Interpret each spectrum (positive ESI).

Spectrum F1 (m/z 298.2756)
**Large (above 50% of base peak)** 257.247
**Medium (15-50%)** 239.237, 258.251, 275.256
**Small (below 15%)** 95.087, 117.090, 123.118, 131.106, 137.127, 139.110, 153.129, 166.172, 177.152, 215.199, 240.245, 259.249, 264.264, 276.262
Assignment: Composition C18H36NO2+; not identified further. Retention time: 1.0 min.
Assigned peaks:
- 257.247 C16H33O2+ loss of C2H3N
- 239.237 C16H31O+ loss of C2H5NO
- 215.199 C13H27O2+ loss of C5H9N
- 139.110 C9H15O+ loss of C9H21NO
- 131.106 C7H15O2+ loss of C11H21N
- 123.118 C9H15+ loss of C9H21NO2
- 117.090 C6H13O2+ loss of C12H23N

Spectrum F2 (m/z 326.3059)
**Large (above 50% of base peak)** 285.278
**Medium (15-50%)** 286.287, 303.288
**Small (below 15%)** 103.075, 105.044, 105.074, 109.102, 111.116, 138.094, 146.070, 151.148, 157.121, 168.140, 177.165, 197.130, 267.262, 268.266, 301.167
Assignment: Composition C20H40NO2+; not identified further. Retention time: 1.4 min.
Assigned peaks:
- 285.278 C18H37O2+ loss of C2H3N
- 157.121 C9H17O2+ loss of C11H23N
- 151.148 C11H19+ loss of C9H21NO2
- 111.116 C8H15+
- 109.102 C8H13+
- 103.075 C5H11O2+

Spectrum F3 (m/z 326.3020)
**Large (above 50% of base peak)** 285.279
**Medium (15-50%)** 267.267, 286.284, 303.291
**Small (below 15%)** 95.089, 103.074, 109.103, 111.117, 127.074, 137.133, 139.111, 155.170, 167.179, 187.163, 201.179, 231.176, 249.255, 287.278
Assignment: Composition C20H40NO2+; not identified further. Retention time: 1.6 min.
Assigned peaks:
- 285.279 C18H37O2+ loss of C2H3N
- 267.267 C18H35O+ loss of C2H5NO
- 249.255 C18H33+ loss of C2H7NO2
- 167.179 C12H23+ loss of C8H17NO2
- 139.111 C9H15O+ loss of C11H25NO
- 137.133 C10H17+ loss of C10H23NO2
- 127.074 C7H11O2+ loss of C13H29N
- 111.117 C8H15+
- 103.074 C5H11O2+

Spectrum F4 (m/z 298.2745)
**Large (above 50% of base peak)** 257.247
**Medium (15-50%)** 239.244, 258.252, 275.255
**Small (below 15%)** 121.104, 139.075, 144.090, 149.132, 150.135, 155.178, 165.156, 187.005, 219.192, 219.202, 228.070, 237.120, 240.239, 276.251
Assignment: Composition C18H36NO2+; not identified further. Retention time: 2.4 min.
Assigned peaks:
- 257.247 C16H33O2+ loss of C2H3N
- 155.178 C11H23+ loss of C7H13NO2
- 149.132 C11H17+ loss of C7H19NO2
- 139.075 C8H11O2+ loss of C10H25N

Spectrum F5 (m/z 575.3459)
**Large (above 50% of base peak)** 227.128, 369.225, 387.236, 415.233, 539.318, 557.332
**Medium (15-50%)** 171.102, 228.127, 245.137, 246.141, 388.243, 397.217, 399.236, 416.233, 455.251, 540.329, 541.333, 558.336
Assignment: C29H51O11+; most likely C29H50O11 as [M+H]+. No structure assigned. Likely class: Glycerolipids. Retention time: 5.1 min.
Assigned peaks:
- 557.332 C29H49O10+ loss of H2O
- 539.318 C29H47O9+ loss of 2 H2O
- 455.251 C20H39O11+ loss of C9H12
- 415.233 C21H35O8+ loss of C8H16O3
- 399.236 C21H35O7+ loss of C8H16O4
- 397.217 C21H33O7+ loss of C8H18O4
- 387.236 C20H35O7+ loss of C9H16O4
- 369.225 C20H33O6+
- 245.137 C12H21O5+
- 227.128 C12H19O4+
- 171.102 C9H15O3+

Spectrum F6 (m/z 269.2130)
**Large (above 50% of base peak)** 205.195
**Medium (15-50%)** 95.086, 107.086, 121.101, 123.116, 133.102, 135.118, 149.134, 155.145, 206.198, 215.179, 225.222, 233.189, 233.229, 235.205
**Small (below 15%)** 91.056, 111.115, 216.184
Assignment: Composition C16H29O3+; not identified further. Retention time: 6.0 min.
Assigned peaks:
- 233.189 C16H25O+ loss of 2 H2O
- 225.222 C15H29O+ loss of CO2
- 215.179 C16H23+ loss of 3 H2O
- 205.195 C15H25+ loss of CH2O2 + H2O
- 133.102 C10H13+ loss of C6H16O3
- 123.116 C9H15+ loss of C7H14O3
- 121.101 C9H13+ loss of C7H16O3
- 111.115 C8H15+ loss of C8H14O3
- 107.086 C8H11+ loss of C8H18O3
- 95.086 C7H11+ loss of C9H18O3

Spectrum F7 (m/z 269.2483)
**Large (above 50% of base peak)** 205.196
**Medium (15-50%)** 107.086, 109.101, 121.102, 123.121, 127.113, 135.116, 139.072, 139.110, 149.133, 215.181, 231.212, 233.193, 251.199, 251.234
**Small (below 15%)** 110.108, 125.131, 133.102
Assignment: Composition C17H33O2+; not identified further. Retention time: 6.0 min.
Assigned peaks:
- 251.234 C17H31O+ loss of H2O
- 205.196 C15H25+ loss of C2H8O2
- 139.110 C9H15O+ loss of C8H18O
- 135.116 C10H15+ loss of C7H18O2
- 133.102 C10H13+ loss of C7H20O2
- 127.113 C8H15O+ loss of C9H18O
- 125.131 C9H17+ loss of C8H16O2
- 121.102 C9H13+ loss of C8H20O2
- 109.101 C8H13+ loss of C9H20O2
- 107.086 C8H11+ loss of C9H22O2

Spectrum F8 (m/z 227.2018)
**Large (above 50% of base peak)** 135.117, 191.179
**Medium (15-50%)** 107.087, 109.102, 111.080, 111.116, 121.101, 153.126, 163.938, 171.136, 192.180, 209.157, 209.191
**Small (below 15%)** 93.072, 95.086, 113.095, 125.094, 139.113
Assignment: Composition C14H27O2+; not identified further. Retention time: 6.4 min.
Assigned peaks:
- 209.191 C14H25O+ loss of H2O
- 191.179 C14H23+ loss of 2 H2O
- 171.136 C10H19O2+ loss of C4H8
- 153.126 C10H17O+ loss of C4H10O
- 125.094 C8H13O+ loss of C6H14O
- 121.101 C9H13+ loss of C5H14O2
- 113.095 C7H13O+ loss of C7H14O
- 111.116 C8H15+ loss of C6H12O2
- 111.080 C7H11O+ loss of C7H16O
- 109.102 C8H13+ loss of C6H14O2
- 95.086 C7H11+ loss of C7H16O2

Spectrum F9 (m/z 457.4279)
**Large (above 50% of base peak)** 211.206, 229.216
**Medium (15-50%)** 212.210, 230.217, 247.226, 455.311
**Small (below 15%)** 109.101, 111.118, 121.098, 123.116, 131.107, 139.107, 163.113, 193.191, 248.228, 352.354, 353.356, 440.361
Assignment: Composition C28H57O4+; not identified further. Retention time: 7.0 min.
Assigned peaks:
- 247.226 C14H31O3+
- 229.216 C14H29O2+
- 211.206 C14H27O+
- 131.107 C7H15O2+
- 123.116 C9H15+
- 111.118 C8H15+
- 109.101 C8H13+

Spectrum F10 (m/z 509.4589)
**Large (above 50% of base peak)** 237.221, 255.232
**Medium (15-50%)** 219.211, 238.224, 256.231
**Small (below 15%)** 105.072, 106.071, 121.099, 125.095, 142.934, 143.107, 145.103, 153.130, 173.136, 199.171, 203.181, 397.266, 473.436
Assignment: Composition C32H61O4+; not identified further. Retention time: 7.1 min.
Assigned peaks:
- 473.436 C32H57O2+ loss of 2 H2O
- 255.232 C16H31O2+
- 237.221 C16H29O+
- 219.211 C16H27+
- 203.181 C15H23+
- 143.107 C8H15O2+
- 125.095 C8H13O+
- 121.099 C9H13+

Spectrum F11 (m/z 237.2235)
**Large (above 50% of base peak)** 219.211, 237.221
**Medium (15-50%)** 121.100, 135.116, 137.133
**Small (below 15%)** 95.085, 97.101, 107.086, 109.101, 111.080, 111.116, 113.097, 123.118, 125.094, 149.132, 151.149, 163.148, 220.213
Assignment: Composition C16H29O+; not identified further. Retention time: 7.2 min.
Assigned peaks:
- 237.221 C16H29O+ precursor
- 219.211 C16H27+ loss of H2O
- 163.148 C12H19+ loss of C4H10O
- 149.132 C11H17+ loss of C5H12O
- 137.133 C10H17+ loss of C6H12O
- 135.116 C10H15+ loss of C6H14O
- 125.094 C8H13O+ loss of C8H16
- 123.118 C9H15+ loss of C7H14O
- 121.100 C9H13+ loss of C7H16O
- 113.097 C7H13O+ loss of C9H16
- 111.116 C8H15+ loss of C8H14O
- 111.080 C7H11O+ loss of C9H18
- 109.101 C8H13+ loss of C8H16O
- 107.086 C8H11+ loss of C8H18O
- 97.101 C7H13+ loss of C9H16O
- 95.085 C7H11+ loss of C9H18O

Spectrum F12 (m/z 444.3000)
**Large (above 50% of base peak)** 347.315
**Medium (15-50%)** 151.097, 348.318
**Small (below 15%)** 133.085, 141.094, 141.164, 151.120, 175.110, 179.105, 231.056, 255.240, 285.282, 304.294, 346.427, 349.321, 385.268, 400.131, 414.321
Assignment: C20H46NO7S+; most likely C20H42O7S as [M+NH4]+. No structure assigned. Likely class: Organic sulfuric acids and derivatives. Retention time: 7.3 min.
Candidates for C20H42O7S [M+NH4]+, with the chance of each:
- 2-[2-(2-tetradecoxyethoxy)ethoxy]ethyl hydrogen sulfate, CCCCCCCCCCCCCCOCCOCCOCCOS(=O)(=O)O: 50%
- other: 50%
Assigned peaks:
- 347.315 C20H43O4+ loss of H3NO3S
- 151.097 C6H15O4+
- 133.085 C6H13O3+

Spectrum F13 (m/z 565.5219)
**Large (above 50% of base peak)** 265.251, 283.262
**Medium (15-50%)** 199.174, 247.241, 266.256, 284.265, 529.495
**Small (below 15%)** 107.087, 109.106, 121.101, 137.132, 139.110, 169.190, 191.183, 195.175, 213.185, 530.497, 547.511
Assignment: Composition C36H69O4+; not identified further. Retention time: 7.7 min.
Assigned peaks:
- 547.511 C36H67O3+ loss of H2O
- 529.495 C36H65O2+ loss of 2 H2O
- 283.262 C18H35O2+
- 265.251 C18H33O+
- 247.241 C18H31+
- 213.185 C13H25O2+
- 195.175 C13H23O+
- 139.110 C9H15O+
- 137.132 C10H17+
- 121.101 C9H13+
- 107.087 C8H11+

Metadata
Sample origin: Homo sapiens
Instrument: maXis
Preparation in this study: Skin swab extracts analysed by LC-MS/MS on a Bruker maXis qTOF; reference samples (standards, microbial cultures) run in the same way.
Material: skin swab
Data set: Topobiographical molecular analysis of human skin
